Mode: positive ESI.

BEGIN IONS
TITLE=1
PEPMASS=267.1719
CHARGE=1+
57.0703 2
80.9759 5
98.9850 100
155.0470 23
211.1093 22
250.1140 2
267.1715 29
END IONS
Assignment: Best structure, with high confidence: Tributyl phosphate, CCCCOP(=O)(OCCCC)OCCCC (C12H27O4P, [M+H]+). Class: Organic phosphoric acids and derivatives. Estimated probability 0.92. Eluted at 72 s.
Peak formulas, by exact mass: 267.1715 = C12H28O4P+ (precursor); 211.1093 = C8H20O4P+ (*OP(=O)(OCCCC)OCCCC); 155.0470 = C4H12O4P+ loss of C8H16; 98.9850 = H4O4P+ loss of C12H24
Possible structures for C12H27O4P [M+H]+ (probability): Tributyl phosphate, CCCCOP(=O)(OCCCC)OCCCC 0.92; not listed 0.08

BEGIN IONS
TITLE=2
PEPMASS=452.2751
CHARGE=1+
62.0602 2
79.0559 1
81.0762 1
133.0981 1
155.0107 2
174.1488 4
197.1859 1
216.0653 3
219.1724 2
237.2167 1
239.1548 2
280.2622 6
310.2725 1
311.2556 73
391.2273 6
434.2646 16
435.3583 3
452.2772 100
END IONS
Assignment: lysophosphatidylethanolamine; LPE 16:1; C21H42NO7P; [M+H]+. Eluted at 77 s.
Peak formulas, by exact mass: 452.2772 = C21H43NO7P+ (precursor); 434.2646 = C21H41NO6P+ loss of H2O; 391.2273 = C19H36O6P+ loss of C2H7NO; 280.2622 = C18H34NO+ loss of C3H9O6P; 174.1488 = C9H20NO2+

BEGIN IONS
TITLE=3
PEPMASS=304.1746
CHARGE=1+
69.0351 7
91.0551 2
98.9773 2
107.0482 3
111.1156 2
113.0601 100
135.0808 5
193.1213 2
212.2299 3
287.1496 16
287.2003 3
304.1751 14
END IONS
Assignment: Ion formula C14H26NO6+; adduct and structure open. Estimated probability 1.00. Eluted at 81 s.
Peak formulas, by exact mass: 304.1751 = C14H26NO6+ (precursor); 287.1496 = C14H23O6+ loss of NH3; 135.0808 = C9H11O+ loss of C5H15NO5; 113.0601 = C6H9O2+ loss of C8H17NO4

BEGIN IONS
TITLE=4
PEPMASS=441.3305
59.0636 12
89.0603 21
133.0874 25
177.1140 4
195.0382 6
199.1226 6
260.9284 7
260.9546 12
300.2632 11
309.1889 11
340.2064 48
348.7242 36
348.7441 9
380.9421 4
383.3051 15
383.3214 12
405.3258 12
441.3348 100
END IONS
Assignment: No confident match or formula. Eluted at 84 s.

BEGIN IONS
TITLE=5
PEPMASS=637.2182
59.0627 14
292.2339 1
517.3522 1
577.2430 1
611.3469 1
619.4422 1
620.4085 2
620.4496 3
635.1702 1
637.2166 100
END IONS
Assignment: No annotation. Eluted at 88 s.

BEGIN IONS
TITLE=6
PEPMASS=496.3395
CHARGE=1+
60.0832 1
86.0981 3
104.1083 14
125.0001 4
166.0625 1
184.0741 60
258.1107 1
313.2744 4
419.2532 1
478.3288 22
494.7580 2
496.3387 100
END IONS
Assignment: [M+H]+ of LPC 16:0, C24H50NO7P (rule-based lipid annotation). Eluted at 100 s.
Peak formulas, by exact mass: 496.3387 = C24H51NO7P+ (precursor); 478.3288 = C24H49NO6P+ loss of H2O; 313.2744 = C19H37O3+ loss of C5H14NO4P; 184.0741 = C5H15NO4P+; 125.0001 = C2H6O4P+; 104.1083 = C5H14NO+

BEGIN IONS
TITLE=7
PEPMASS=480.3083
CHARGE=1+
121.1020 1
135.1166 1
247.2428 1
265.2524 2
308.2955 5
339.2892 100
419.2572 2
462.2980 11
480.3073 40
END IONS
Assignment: LPE 18:1, C23H46NO7P, [M+H]+; lysophosphatidylethanolamine by its class-specific fragments. Double-bond position and branching are not determined. Eluted at 110 s.
Peak formulas, by exact mass: 480.3073 = C23H47NO7P+ (precursor); 462.2980 = C23H45NO6P+ loss of H2O; 339.2892 = C21H39O3+ loss of C2H8NO4P; 308.2955 = C20H38NO+ loss of C3H9O6P

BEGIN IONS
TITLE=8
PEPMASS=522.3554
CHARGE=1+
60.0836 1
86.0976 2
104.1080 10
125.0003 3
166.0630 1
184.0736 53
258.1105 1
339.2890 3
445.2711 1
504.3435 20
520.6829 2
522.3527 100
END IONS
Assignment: Lipid: LPC 18:1 (C26H52NO7P, [M+H]+). Eluted at 110 s.
Peak formulas, by exact mass: 522.3527 = C26H53NO7P+ (precursor); 504.3435 = C26H51NO6P+ loss of H2O; 339.2890 = C21H39O3+ loss of C5H14NO4P; 184.0736 = C5H15NO4P+; 125.0003 = C2H6O4P+; 104.1080 = C5H14NO+; 86.0976 = C5H12N+

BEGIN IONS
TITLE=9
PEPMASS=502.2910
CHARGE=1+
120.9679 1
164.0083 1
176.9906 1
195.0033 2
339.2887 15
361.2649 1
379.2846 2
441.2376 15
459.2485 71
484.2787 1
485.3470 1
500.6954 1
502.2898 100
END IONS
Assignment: C23H46NO7P, seen as [M+Na]+: LPE 18:1. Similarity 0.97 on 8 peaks. Eluted at 113 s.
Peak formulas, by exact mass: 502.2898 = C23H46NNaO7P+ (precursor); 459.2485 = C21H41NaO7P+ loss of C2H5N; 441.2376 = C21H39NaO6P+ loss of C2H7NO; 379.2846 = C21H40NaO4+ loss of C2H6NO3P; 195.0033 = C3H9NaO6P+; 164.0083 = C2H8NNaO4P+; 120.9679 = C2H2O4P+

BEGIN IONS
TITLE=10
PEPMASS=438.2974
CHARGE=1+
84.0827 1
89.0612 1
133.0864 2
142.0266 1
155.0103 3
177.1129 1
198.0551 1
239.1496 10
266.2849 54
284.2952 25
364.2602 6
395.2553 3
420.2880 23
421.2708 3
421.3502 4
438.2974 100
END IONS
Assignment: Level 3: C21H44NO6P | [M+H]+ | LPE O-16:1 or isomer. Belongs to ether lysophosphatidylethanolamine. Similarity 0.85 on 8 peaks. Eluted at 125 s.
Peak formulas, by exact mass: 438.2974 = C21H45NO6P+ (precursor); 420.2880 = C21H43NO5P+ loss of H2O; 364.2602 = C18H39NO4P+ loss of C3H6O2; 284.2952 = C18H38NO+ loss of C3H7O5P; 266.2849 = C18H36N+ loss of C3H9O6P; 155.0103 = C3H8O5P+; 142.0266 = C2H9NO4P+

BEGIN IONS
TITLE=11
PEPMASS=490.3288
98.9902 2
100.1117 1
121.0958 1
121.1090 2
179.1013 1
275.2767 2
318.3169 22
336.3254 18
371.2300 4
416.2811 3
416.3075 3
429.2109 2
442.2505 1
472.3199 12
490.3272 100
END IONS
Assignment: Unknown. Eluted at 152 s.

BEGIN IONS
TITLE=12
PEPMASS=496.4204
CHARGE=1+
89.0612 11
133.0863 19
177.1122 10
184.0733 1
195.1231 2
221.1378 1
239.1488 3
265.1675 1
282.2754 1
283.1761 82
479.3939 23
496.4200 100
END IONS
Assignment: Likely formula C26H54O7 ([M+NH4]+, ion C26H58NO7+). Class: Organooxygen compounds. Estimated probability 0.99. Eluted at 154 s.
Peak formulas, by exact mass: 496.4200 = C26H58NO7+ (precursor); 479.3939 = C26H55O7+ loss of NH3; 283.1761 = C12H27O7+
Possible structures for C26H54O7 [M+NH4]+ (probability): 3,6,9,12,15,18-Hexaoxadotriacontan-1-ol, CCCCCCCCCCCCCCOCCOCCOCCOCCOCCOCCO 0.30; CCCCCCCCCCCCC(C)OCCOCCOCCOCCOCCOCCO (in silico) 0.07; not listed 0.63

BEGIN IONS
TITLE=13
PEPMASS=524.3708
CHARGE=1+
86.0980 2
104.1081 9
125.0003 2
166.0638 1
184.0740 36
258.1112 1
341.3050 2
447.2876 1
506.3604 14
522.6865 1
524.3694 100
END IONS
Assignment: Lipid: LPC 18:0 (C26H54NO7P, [M+H]+). Eluted at 154 s.
Peak formulas, by exact mass: 524.3694 = C26H55NO7P+ (precursor); 506.3604 = C26H53NO6P+ loss of H2O; 341.3050 = C21H41O3+ loss of C5H14NO4P; 184.0740 = C5H15NO4P+; 125.0003 = C2H6O4P+; 104.1081 = C5H14NO+

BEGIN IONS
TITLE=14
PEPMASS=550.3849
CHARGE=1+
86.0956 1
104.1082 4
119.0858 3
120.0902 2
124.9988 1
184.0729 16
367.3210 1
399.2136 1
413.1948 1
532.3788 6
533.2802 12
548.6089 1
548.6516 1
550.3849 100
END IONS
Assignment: Level 3: LPC 20:1 | C28H56NO7P | [M+H]+. Eluted at 161 s.
Peak formulas, by exact mass: 550.3849 = C28H57NO7P+ (precursor); 532.3788 = C28H55NO6P+ loss of H2O; 367.3210 = C23H43O3+ loss of C5H14NO4P; 184.0729 = C5H15NO4P+; 119.0858 = C9H11+; 104.1082 = C5H14NO+

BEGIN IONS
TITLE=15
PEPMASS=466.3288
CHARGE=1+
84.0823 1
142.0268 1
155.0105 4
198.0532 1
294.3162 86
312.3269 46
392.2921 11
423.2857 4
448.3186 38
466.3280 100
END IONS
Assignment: Likely formula C23H48NO6P ([M+H]+, ion C23H49NO6P+). Class: Glycerophospholipids. Estimated probability 0.98. Eluted at 176 s.
Peak formulas, by exact mass: 466.3280 = C23H49NO6P+ (precursor); 448.3186 = C23H47NO5P+ loss of H2O; 423.2857 = C21H44O6P+ loss of C2H5N; 392.2921 = C20H43NO4P+ loss of C3H6O2; 312.3269 = C20H42NO+ loss of C3H7O5P; 294.3162 = C20H40N+ loss of C3H9O6P; 155.0105 = C3H8O5P+

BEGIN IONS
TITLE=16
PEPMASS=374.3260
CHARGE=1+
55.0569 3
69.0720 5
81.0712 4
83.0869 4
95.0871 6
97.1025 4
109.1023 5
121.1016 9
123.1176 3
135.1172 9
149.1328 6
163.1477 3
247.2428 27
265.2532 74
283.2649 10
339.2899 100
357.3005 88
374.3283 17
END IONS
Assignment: [M+NH4]+ of MG 18:1, C21H40O4. Estimated probability 0.91. Eluted at 183 s.
Peak formulas, by exact mass: 374.3283 = C21H44NO4+ (precursor); 357.3005 = C21H41O4+ loss of NH3; 339.2899 = C21H39O3+ loss of H2O + NH3; 283.2649 = C18H35O2+ loss of C3H9NO2; 265.2532 = C18H33O+ loss of C3H11NO3; 247.2428 = C18H31+ loss of C3H13NO4; 149.1328 = C11H17+; 135.1172 = C10H15+; 121.1016 = C9H13+; 109.1023 = C8H13+; 83.0869 = C6H11+; 81.0712 = C6H9+

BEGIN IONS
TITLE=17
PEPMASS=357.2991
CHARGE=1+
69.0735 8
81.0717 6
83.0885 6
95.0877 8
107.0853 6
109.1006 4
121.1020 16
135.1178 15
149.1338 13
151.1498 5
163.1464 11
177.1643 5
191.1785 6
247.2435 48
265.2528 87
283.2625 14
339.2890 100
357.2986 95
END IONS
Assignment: C21H40O4, seen as [M+H]+: MG 18:1. Belongs to monoacylglycerol. Eluted at 191 s.
Peak formulas, by exact mass: 357.2986 = C21H41O4+ (precursor); 339.2890 = C21H39O3+ loss of H2O; 283.2625 = C18H35O2+ loss of C3H6O2; 265.2528 = C18H33O+ loss of C3H8O3; 247.2435 = C18H31+ loss of C3H10O4; 191.1785 = C14H23+ loss of C7H18O4; 177.1643 = C13H21+ loss of C8H20O4; 149.1338 = C11H17+; 135.1178 = C10H15+; 121.1020 = C9H13+; 109.1006 = C8H13+; 107.0853 = C8H11+

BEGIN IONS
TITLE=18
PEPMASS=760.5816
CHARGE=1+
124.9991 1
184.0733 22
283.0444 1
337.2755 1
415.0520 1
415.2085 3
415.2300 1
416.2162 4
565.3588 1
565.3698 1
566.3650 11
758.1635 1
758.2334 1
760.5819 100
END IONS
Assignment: Lipid: PC 34:1 (C42H82NO8P, [M+H]+). Eluted at 200 s.
Peak formulas, by exact mass: 760.5819 = C42H83NO8P+ (precursor); 184.0733 = C5H15NO4P+

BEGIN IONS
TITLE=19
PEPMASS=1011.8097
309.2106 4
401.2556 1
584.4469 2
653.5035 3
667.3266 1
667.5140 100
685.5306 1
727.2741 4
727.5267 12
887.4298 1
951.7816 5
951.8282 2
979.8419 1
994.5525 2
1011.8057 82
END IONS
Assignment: No annotation. Eluted at 200 s.

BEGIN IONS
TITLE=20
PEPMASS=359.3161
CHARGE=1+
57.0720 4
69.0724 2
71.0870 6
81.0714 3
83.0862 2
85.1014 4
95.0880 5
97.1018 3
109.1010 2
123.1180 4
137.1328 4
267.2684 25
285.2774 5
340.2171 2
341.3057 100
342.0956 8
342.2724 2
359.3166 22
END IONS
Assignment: Tentative: MG 18:0 (C21H42O4, [M+H]+). Branching and the place of the chain on the backbone are not determined. Eluted at 214 s.
Peak formulas, by exact mass: 359.3166 = C21H43O4+ (precursor); 341.3057 = C21H41O3+ loss of H2O; 285.2774 = C18H37O2+ loss of C3H6O2; 267.2684 = C18H35O+ loss of C3H8O3; 137.1328 = C10H17+; 123.1180 = C9H15+; 109.1010 = C8H13+; 97.1018 = C7H13+; 85.1014 = C6H13+; 83.0862 = C6H11+; 71.0870 = C5H11+

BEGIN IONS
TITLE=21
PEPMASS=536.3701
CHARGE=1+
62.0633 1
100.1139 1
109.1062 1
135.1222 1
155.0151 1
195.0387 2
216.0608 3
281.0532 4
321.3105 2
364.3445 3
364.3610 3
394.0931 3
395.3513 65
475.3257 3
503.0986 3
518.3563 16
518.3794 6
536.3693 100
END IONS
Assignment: [M+H]+ of LPE 22:1, C27H54NO7P (rule-based lipid annotation). Eluted at 215 s.
Peak formulas, by exact mass: 536.3693 = C27H55NO7P+ (precursor); 395.3513 = C25H47O3+ loss of C2H8NO4P; 364.3610 = C24H46NO+ loss of C3H9O6P

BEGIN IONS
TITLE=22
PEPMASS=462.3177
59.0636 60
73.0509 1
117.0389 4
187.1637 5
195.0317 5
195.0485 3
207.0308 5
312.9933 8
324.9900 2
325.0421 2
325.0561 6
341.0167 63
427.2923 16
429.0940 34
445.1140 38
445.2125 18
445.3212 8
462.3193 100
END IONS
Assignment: Unassigned. Eluted at 254 s.

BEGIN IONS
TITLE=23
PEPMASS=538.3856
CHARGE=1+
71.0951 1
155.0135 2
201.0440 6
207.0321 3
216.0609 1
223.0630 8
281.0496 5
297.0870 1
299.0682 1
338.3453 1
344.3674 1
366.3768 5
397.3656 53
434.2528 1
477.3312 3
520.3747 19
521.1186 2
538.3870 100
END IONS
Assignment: LPE 22:0, C27H56NO7P, [M+H]+; lysophosphatidylethanolamine by its class-specific fragments. Eluted at 272 s.
Peak formulas, by exact mass: 538.3870 = C27H57NO7P+ (precursor); 520.3747 = C27H55NO6P+ loss of H2O; 397.3656 = C25H49O3+ loss of C2H8NO4P; 366.3768 = C24H48NO+ loss of C3H9O6P

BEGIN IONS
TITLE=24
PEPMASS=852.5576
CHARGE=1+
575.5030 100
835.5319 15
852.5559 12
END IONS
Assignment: Likely formula C43H79O13P ([M+NH4]+, ion C43H83NO13P+). Estimated probability 0.97. Eluted at 315 s.
Peak formulas, by exact mass: 852.5559 = C43H83NO13P+ (precursor); 835.5319 = C43H80O13P+ loss of NH3; 575.5030 = C37H67O4+

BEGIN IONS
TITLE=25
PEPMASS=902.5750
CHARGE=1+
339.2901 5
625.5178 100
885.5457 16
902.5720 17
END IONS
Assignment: Likely formula C47H81O13P ([M+NH4]+, ion C47H85NO13P+). Class: Glycerophospholipids. Estimated probability 1.00. Eluted at 319 s.
Peak formulas, by exact mass: 902.5720 = C47H85NO13P+ (precursor); 885.5457 = C47H82O13P+ loss of NH3; 339.2901 = C21H39O3+

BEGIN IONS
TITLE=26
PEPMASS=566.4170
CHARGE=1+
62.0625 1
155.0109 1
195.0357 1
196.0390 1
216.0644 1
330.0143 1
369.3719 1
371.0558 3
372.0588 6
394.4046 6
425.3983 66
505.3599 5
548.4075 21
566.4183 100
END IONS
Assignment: Lipid: LPE 24:0 (C29H60NO7P, [M+H]+). Eluted at 321 s.
Peak formulas, by exact mass: 566.4183 = C29H61NO7P+ (precursor); 548.4075 = C29H59NO6P+ loss of H2O; 425.3983 = C27H53O3+ loss of C2H8NO4P; 394.4046 = C26H52NO+ loss of C3H9O6P

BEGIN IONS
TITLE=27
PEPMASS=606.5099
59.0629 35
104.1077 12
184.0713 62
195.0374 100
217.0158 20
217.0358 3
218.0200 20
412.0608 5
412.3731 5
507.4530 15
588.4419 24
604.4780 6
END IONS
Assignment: Unknown. Eluted at 324 s.

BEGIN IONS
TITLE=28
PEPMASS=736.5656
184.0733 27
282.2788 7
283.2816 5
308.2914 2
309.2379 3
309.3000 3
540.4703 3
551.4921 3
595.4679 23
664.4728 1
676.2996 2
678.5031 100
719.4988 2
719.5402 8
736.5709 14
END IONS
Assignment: No confident match or formula. Eluted at 327 s.

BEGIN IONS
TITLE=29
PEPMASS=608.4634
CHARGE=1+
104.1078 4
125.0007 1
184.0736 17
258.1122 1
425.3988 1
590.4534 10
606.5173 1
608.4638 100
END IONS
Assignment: Fragments are those of a lysophosphatidylcholine. Mass fits LPC 24:0, C32H66NO7P, as [M+H]+. The spectrum gives chain length, not branching or attachment site. Eluted at 332 s.
Peak formulas, by exact mass: 608.4638 = C32H67NO7P+ (precursor); 590.4534 = C32H65NO6P+ loss of H2O; 425.3988 = C27H53O3+ loss of C5H14NO4P; 184.0736 = C5H15NO4P+; 104.1078 = C5H14NO+

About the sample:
Sample origin: Mus musculus
Sample: material: sciatic nerve; method: QTOF positive mode; genotype: wild type; strain: BKS (C57BLKS/J); treatment: high-fat diet (54% kcal lard); time: 36 weeks of age
Dataset: Metabolomics Workbench ST000780 - GNPS - High fat diet and sciatic nerves functions
